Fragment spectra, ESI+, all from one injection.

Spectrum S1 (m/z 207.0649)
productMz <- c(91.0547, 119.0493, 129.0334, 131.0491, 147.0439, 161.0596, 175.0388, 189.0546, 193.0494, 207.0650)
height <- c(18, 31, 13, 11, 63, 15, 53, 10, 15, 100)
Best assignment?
Composition C11H11O4+; not identified further. tR 5.2 min.
Annotated peaks: 91.0547 C7H7+; 119.0493 C8H7O+ loss of C3H4O3; 129.0334 C9H5O+ loss of C2H6O3; 131.0491 C9H7O+ loss of C2H4O3; 147.0439 C9H7O2+ loss of C2H4O2; 161.0596 C10H9O2+ loss of CH2O2; 175.0388 C10H7O3+ loss of CH4O; 189.0546 C11H9O3+ loss of H2O; 193.0494 C10H9O4+ loss of CH2; 207.0650 precursor

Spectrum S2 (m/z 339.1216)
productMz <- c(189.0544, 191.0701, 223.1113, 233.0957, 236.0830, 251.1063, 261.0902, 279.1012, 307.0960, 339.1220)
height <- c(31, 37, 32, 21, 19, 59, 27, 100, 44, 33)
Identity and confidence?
Composition C20H19O5+; not identified further. tR 5.2 min.
Annotated peaks: 189.0544 C11H9O3+; 191.0701 C11H11O3+; 223.1113 C16H15O+; 233.0957 C17H13O+; 236.0830 C16H12O2+•; 251.1063 C17H15O2+ loss of C3H4O3; 279.1012 C18H15O3+ loss of C2H4O2; 307.0960 C19H15O4+ loss of CH4O; 339.1220 precursor

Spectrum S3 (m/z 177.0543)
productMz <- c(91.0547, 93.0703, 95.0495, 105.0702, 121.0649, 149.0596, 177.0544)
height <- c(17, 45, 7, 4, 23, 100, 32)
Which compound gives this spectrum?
Composition C10H9O3+; not identified further. Likely class: Benzofurans. tR 5.2 min.
Annotated peaks: 91.0547 C7H7+ loss of C3H2O3; 93.0703 C7H9+ loss of C3O3; 95.0495 C6H7O+ loss of C4H2O2; 105.0702 C8H9+ loss of C2O3; 121.0649 C8H9O+ loss of C2O2; 149.0596 C9H9O2+ loss of CO; 177.0544 precursor

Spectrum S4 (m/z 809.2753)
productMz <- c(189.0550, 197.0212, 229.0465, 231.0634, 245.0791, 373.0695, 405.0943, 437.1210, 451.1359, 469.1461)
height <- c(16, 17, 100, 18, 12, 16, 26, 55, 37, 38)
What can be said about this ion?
Unknown. tR 5.2 min.

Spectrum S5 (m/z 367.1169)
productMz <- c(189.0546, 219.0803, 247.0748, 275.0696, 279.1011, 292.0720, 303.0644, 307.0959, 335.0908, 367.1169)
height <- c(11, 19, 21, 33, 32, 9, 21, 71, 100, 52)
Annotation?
Composition C21H19O6+; not identified further. tR 5.2 min.
Annotated peaks: 189.0546 C11H9O3+; 219.0803 C16H11O+; 247.0748 C17H11O2+; 275.0696 C18H11O3+ loss of C3H8O3; 279.1011 C18H15O3+ loss of C3H4O3; 307.0959 C19H15O4+ loss of C2H4O2; 335.0908 C20H15O5+ loss of CH4O; 367.1169 precursor

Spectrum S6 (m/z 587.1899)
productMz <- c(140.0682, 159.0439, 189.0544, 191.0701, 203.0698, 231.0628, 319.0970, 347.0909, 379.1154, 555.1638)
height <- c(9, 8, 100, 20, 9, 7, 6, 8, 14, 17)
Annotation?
Unassigned. tR 5.2 min.

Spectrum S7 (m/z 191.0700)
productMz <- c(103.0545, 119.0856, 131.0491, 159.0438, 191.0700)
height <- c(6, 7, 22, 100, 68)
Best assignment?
Composition C11H11O3+; not identified further. tR 5.3 min.
Annotated peaks: 103.0545 C8H7+ loss of C3H4O3; 119.0856 C9H11+ loss of C2O3; 131.0491 C9H7O+ loss of C2H4O2; 159.0438 C10H7O2+ loss of CH4O; 191.0700 precursor

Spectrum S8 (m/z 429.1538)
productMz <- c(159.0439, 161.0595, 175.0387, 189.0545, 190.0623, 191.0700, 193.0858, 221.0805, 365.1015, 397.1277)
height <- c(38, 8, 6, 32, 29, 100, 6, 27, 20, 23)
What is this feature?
C23H25O8+; most likely C23H24O8 as [M+H]+. No structure assigned. tR 5.3 min.
Ranked candidates for C23H24O8 [M+H]+: COC(=O)C=Cc1ccc(OCOc2ccc(C=CC(=O)OC)cc2OC)c(OC)c1 18%; COC(=O)C=Cc1cc(OC)c2c(c1)C(C(=O)OC)C(c1ccc(OC)c(OC)c1)O2 7%; something else 75%
Annotated peaks: 159.0439 C10H7O2+; 161.0595 C10H9O2+; 175.0387 C10H7O3+; 189.0545 C11H9O3+; 190.0623 C11H10O3+•; 191.0700 C11H11O3+; 193.0858 C11H13O3+; 221.0805 C12H13O4+; 365.1015 C21H17O6+ loss of C2H8O2; 397.1277 C22H21O7+ loss of CH4O

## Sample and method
Organism: Stachytarpheta cayennensis
Mass spectrometer: Q Exactive
Preparation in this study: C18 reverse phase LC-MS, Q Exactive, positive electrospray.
Material: plant
Extract: methanol-water (4:1)
Latitude and longitude as deposited: 21.59 N, 157.96 W
Method: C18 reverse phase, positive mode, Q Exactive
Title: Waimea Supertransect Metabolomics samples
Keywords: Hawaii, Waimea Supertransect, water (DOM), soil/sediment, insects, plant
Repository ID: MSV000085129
